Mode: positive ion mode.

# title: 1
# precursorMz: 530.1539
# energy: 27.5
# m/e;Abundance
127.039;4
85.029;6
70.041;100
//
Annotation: No confident match or formula.

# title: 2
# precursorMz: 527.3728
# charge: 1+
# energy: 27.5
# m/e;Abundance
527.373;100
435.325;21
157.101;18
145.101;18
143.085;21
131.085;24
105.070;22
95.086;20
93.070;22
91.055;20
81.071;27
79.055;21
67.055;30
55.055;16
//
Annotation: The ion is C33H51O5+.
Fragment ions: 55.055 C4H7+; 67.055 C5H7+; 79.055 C6H7+; 81.071 C6H9+; 91.055 C7H7+; 93.070 C7H9+; 95.086 C7H11+; 105.070 C8H9+; 131.085 C10H11+; 143.085 C11H11+; 145.101 C11H13+; 157.101 C12H13+; 527.373 C33H51O5+ precursor

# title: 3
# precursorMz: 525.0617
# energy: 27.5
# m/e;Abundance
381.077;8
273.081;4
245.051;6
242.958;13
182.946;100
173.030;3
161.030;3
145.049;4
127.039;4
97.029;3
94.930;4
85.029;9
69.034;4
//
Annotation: No confident match or formula.

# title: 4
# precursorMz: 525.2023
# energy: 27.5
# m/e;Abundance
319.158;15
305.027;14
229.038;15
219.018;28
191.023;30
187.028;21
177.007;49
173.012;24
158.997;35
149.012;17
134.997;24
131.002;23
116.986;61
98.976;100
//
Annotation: No confident match or formula.

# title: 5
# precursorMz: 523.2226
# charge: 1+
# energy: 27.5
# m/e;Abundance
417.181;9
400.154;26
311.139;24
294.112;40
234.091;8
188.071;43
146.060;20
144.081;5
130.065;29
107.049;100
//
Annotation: Likely formula C32H30N2O5 ([M+H]+, ion C32H31N2O5+). Class: Indoles and derivatives.
Fragment ions: 107.049 C7H7O+; 130.065 C9H8N+; 144.081 C10H10N+; 146.060 C9H8NO+; 188.071 C11H10NO2+; 234.091 C16H12NO+; 294.112 C18H16NO3+; 400.154 C25H22NO4+ loss of C7H9NO; 417.181 C25H25N2O4+ loss of C7H6O

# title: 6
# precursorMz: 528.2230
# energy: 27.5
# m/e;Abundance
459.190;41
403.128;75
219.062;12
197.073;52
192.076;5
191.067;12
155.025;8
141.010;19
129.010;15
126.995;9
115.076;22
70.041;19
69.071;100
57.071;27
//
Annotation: No confident match or formula.

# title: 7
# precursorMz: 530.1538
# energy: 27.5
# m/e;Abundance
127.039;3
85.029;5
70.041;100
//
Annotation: Unknown.

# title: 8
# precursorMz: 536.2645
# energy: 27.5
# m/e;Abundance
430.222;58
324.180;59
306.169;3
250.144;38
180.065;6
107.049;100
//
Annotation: Unassigned.

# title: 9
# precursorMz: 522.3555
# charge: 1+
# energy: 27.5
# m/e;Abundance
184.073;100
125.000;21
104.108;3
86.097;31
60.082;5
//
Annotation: [M+H]+ of LPC 18:1, C26H52NO7P (rule-based lipid annotation). The chain is known only by its carbons and double bonds.
Fragment ions: 60.082 C3H10N+; 86.097 C5H12N+; 125.000 C2H6O4P+; 184.073 C5H15NO4P+

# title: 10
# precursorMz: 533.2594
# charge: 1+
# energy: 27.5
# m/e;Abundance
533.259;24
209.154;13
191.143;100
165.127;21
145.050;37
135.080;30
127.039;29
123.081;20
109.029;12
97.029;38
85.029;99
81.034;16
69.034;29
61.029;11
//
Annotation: The ion is C25H41O12+.
Fragment ions: 61.029 C2H5O2+; 69.034 C4H5O+; 81.034 C5H5O+; 85.029 C4H5O2+; 97.029 C5H5O2+; 109.029 C6H5O2+; 123.081 C8H11O+; 127.039 C6H7O3+; 135.080 C9H11O+; 145.050 C6H9O4+; 165.127 C11H17O+; 191.143 C13H19O+; 209.154 C13H21O2+; 533.259 C25H41O12+ precursor

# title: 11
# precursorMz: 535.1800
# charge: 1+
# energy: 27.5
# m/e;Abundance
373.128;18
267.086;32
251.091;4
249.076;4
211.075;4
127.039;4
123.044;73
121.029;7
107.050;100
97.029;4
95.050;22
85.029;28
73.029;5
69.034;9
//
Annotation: The ion is C26H31O12+. Class: Organooxygen compounds.
Fragment ions: 69.034 C4H5O+; 73.029 C3H5O2+; 85.029 C4H5O2+; 95.050 C6H7O+; 107.050 C7H7O+; 121.029 C7H5O2+; 123.044 C7H7O2+; 211.075 C14H11O2+; 267.086 C13H15O6+

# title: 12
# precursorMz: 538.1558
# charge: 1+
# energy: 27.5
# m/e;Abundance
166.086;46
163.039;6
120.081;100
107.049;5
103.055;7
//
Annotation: Precursor ion composition C24H28NO13+; no structure assigned.
Fragment ions: 103.055 C8H7+; 107.049 C7H7O+; 163.039 C9H7O3+; 166.086 C9H12NO2+

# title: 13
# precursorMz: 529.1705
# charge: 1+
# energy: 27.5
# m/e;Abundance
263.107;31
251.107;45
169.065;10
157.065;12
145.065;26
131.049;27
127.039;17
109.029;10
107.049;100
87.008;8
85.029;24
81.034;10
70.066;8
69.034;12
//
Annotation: The ion is C27H29O11+.
Fragment ions: 69.034 C4H5O+; 81.034 C5H5O+; 85.029 C4H5O2+; 87.008 C3H3O3+; 107.049 C7H7O+; 109.029 C6H5O2+; 127.039 C6H7O3+; 131.049 C9H7O+; 145.065 C10H9O+; 157.065 C11H9O+; 169.065 C12H9O+; 251.107 C17H15O2+; 263.107 C18H15O2+

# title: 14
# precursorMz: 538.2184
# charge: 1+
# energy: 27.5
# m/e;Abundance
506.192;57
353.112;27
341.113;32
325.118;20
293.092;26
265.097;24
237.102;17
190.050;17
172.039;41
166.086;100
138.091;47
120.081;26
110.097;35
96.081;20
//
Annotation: Likely formula C28H31N3O8 ([M+H]+, ion C28H32N3O8+).
Fragment ions: 96.081 C6H10N+; 110.097 C7H12N+; 120.081 C8H10N+; 138.091 C8H12NO+; 166.086 C9H12NO2+; 172.039 C10H6NO2+; 190.050 C10H8NO3+; 237.102 C15H13N2O+; 341.113 C18H17N2O5+ loss of C10H15NO3; 353.112 C16H19NO8+•

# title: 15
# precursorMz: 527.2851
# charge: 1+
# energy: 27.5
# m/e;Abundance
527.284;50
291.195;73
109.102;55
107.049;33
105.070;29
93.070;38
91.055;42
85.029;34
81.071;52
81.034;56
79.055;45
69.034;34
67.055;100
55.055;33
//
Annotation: The ion is C27H43O10+.
Fragment ions: 55.055 C4H7+; 67.055 C5H7+; 69.034 C4H5O+; 79.055 C6H7+; 81.034 C5H5O+; 81.071 C6H9+; 85.029 C4H5O2+; 91.055 C7H7+; 93.070 C7H9+; 105.070 C8H9+; 107.049 C7H7O+; 109.102 C8H13+; 291.195 C18H27O3+; 527.284 C27H43O10+ precursor

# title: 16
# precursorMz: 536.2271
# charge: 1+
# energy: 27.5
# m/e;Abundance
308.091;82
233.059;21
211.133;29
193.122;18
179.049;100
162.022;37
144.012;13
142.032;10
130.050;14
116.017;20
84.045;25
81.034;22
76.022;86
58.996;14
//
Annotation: Likely formula C22H37N3O10S ([M+H]+, ion C22H38N3O10S+). Class: Carboxylic acids and derivatives.
Fragment ions: 58.996 C2H3S+; 76.022 C2H6NS+; 81.034 C5H5O+; 84.045 C4H6NO+; 116.017 C4H6NOS+; 130.050 C5H8NO3+; 142.032 C6H8NOS+; 144.012 C5H6NO2S+; 162.022 C5H8NO3S+; 179.049 C5H11N2O3S+; 193.122 C12H17O2+; 211.133 C12H19O3+; 233.059 C8H13N2O4S+; 308.091 C10H18N3O6S+

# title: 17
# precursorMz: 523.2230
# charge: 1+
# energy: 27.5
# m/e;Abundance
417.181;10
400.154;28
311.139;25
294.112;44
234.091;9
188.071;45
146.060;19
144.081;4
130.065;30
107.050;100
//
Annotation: Likely formula C32H30N2O5 ([M+H]+, ion C32H31N2O5+). Class: Indoles and derivatives.
Fragment ions: 107.050 C7H7O+; 130.065 C9H8N+; 144.081 C10H10N+; 146.060 C9H8NO+; 188.071 C11H10NO2+; 234.091 C16H12NO+; 294.112 C18H16NO3+; 311.139 C18H19N2O3+; 400.154 C25H22NO4+ loss of C7H9NO; 417.181 C25H25N2O4+ loss of C7H6O

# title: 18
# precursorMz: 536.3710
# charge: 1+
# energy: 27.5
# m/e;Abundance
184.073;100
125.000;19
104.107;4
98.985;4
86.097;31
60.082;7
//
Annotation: LPC 19:1, C27H54NO7P, [M+H]+; lysophosphatidylcholine by its class-specific fragments. Double-bond position and branching are not determined.
Fragment ions: 60.082 C3H10N+; 86.097 C5H12N+; 104.107 C5H14NO+; 125.000 C2H6O4P+; 184.073 C5H15NO4P+

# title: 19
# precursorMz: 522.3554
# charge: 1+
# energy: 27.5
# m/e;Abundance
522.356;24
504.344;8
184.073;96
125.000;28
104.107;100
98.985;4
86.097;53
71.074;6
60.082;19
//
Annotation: lysophosphatidylcholine; LPC 18:1; C26H52NO7P; [M+H]+. Double-bond position and branching are not determined.
Fragment ions: 60.082 C3H10N+; 86.097 C5H12N+; 104.107 C5H14NO+; 125.000 C2H6O4P+; 184.073 C5H15NO4P+; 522.356 C26H53NO7P+ precursor

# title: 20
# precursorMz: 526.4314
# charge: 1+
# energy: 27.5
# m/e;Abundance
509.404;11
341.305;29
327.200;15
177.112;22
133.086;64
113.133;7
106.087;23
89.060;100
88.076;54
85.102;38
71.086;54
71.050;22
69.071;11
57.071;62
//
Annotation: The ion is C27H60NO8+. Class: Organooxygen compounds.
Fragment ions: 57.071 C4H9+; 69.071 C5H9+; 71.050 C4H7O+; 71.086 C5H11+; 85.102 C6H13+; 113.133 C8H17+

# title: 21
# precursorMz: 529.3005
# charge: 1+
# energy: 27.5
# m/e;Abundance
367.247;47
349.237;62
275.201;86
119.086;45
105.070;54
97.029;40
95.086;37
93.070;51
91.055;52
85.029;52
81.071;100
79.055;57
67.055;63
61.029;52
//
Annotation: The ion is C27H45O10+.
Fragment ions: 61.029 C2H5O2+; 67.055 C5H7+; 79.055 C6H7+; 81.071 C6H9+; 85.029 C4H5O2+; 91.055 C7H7+; 93.070 C7H9+; 95.086 C7H11+; 97.029 C5H5O2+; 105.070 C8H9+; 119.086 C9H11+; 275.201 C18H27O2+
Structure candidates for C27H44O10 [M+H]+, most likely first: CCC=CCC1C(=O)C=CC1CCCCCCCC(=O)OCC(O)COC1OC(CO)C(O)C(O)C1O (0.11); something else (0.89)

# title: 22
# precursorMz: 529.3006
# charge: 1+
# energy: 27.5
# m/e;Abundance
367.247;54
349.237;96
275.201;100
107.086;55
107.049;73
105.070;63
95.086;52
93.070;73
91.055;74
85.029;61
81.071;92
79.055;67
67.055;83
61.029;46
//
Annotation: The ion is C27H45O10+.
Fragment ions: 61.029 C2H5O2+; 67.055 C5H7+; 79.055 C6H7+; 81.071 C6H9+; 85.029 C4H5O2+; 91.055 C7H7+; 93.070 C7H9+; 95.086 C7H11+; 105.070 C8H9+; 107.049 C7H7O+; 107.086 C8H11+; 275.201 C18H27O2+; 349.237 C21H33O4+ loss of C6H12O6
Structure candidates for C27H44O10 [M+H]+, most likely first: CCC=CCC1C(=O)C=CC1CCCCCCCC(=O)OCC(O)COC1OC(CO)C(O)C(O)C1O (0.11); something else (0.89)

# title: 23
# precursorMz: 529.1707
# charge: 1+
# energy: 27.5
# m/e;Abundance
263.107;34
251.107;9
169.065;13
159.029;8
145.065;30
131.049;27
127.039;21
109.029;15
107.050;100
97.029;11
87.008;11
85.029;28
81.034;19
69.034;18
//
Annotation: The ion is C27H29O11+.
Fragment ions: 69.034 C4H5O+; 81.034 C5H5O+; 85.029 C4H5O2+; 87.008 C3H3O3+; 97.029 C5H5O2+; 107.050 C7H7O+; 109.029 C6H5O2+; 127.039 C6H7O3+; 131.049 C9H7O+; 145.065 C10H9O+; 159.029 C6H7O5+; 169.065 C12H9O+; 251.107 C17H15O2+; 263.107 C18H15O2+

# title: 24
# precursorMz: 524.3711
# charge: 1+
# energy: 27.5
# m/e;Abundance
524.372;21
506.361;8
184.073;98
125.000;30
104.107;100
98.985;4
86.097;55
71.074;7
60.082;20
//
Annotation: Lipid: LPC 18:0 (C26H54NO7P, [M+H]+).
Fragment ions: 60.082 C3H10N+; 86.097 C5H12N+; 104.107 C5H14NO+; 125.000 C2H6O4P+; 184.073 C5H15NO4P+; 506.361 C26H53NO6P+ loss of H2O; 524.372 C26H55NO7P+ precursor

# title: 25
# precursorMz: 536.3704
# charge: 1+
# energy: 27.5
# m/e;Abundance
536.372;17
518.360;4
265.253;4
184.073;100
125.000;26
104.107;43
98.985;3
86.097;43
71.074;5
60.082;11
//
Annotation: Level 3: LPC 19:1 | C27H54NO7P | [M+H]+.
Fragment ions: 60.082 C3H10N+; 86.097 C5H12N+; 104.107 C5H14NO+; 125.000 C2H6O4P+; 184.073 C5H15NO4P+; 536.372 C27H55NO7P+ precursor

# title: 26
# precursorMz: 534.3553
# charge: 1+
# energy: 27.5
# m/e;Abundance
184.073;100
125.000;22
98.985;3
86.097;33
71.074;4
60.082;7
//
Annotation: Level 3: LPC 19:2 | C27H52NO7P | [M+H]+.
Fragment ions: 60.082 C3H10N+; 86.097 C5H12N+; 125.000 C2H6O4P+; 184.073 C5H15NO4P+

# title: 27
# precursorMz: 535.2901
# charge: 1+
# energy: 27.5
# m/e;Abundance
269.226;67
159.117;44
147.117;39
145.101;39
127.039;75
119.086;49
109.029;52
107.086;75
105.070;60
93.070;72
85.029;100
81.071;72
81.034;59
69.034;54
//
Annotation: The ion is C29H43O9+. Class: Prenol lipids.
Fragment ions: 69.034 C4H5O+; 81.034 C5H5O+; 81.071 C6H9+; 85.029 C4H5O2+; 93.070 C7H9+; 105.070 C8H9+; 107.086 C8H11+; 109.029 C6H5O2+; 119.086 C9H11+; 127.039 C6H7O3+; 145.101 C11H13+; 147.117 C11H15+; 159.117 C12H15+; 269.226 C20H29+

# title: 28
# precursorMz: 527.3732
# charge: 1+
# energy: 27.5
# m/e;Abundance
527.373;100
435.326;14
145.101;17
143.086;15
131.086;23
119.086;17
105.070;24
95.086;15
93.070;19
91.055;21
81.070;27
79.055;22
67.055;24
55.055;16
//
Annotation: The ion is C33H51O5+.
Fragment ions: 55.055 C4H7+; 67.055 C5H7+; 79.055 C6H7+; 81.070 C6H9+; 91.055 C7H7+; 93.070 C7H9+; 95.086 C7H11+; 105.070 C8H9+; 119.086 C9H11+; 131.086 C10H11+; 143.086 C11H11+; 145.101 C11H13+; 435.326 C30H43O2+ loss of C3H8O3; 527.373 C33H51O5+ precursor

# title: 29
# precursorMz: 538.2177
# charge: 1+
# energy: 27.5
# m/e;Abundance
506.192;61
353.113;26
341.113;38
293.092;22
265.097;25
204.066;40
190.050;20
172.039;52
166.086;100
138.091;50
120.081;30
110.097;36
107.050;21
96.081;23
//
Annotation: Likely formula C28H31N3O8 ([M+H]+, ion C28H32N3O8+).
Fragment ions: 96.081 C6H10N+; 107.050 C7H7O+; 110.097 C7H12N+; 120.081 C8H10N+; 138.091 C8H12NO+; 166.086 C9H12NO2+; 172.039 C10H6NO2+; 190.050 C10H8NO3+; 204.066 C11H10NO3+; 265.097 C16H13N2O2+; 293.092 C17H13N2O3+; 506.192 C27H28N3O7+ loss of CH4O

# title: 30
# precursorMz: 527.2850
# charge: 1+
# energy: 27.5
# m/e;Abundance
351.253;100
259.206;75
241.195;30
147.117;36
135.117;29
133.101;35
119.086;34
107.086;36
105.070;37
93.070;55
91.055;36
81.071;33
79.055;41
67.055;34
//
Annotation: The ion is C27H43O10+.
Fragment ions: 67.055 C5H7+; 79.055 C6H7+; 81.071 C6H9+; 91.055 C7H7+; 93.070 C7H9+; 105.070 C8H9+; 107.086 C8H11+; 119.086 C9H11+; 133.101 C10H13+; 135.117 C10H15+; 147.117 C11H15+; 241.195 C18H25+; 259.206 C18H27O+; 351.253 C21H35O4+ loss of C6H8O6

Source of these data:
Study organism: Cucurbita moschata
MS platform: Q Exactive
Title: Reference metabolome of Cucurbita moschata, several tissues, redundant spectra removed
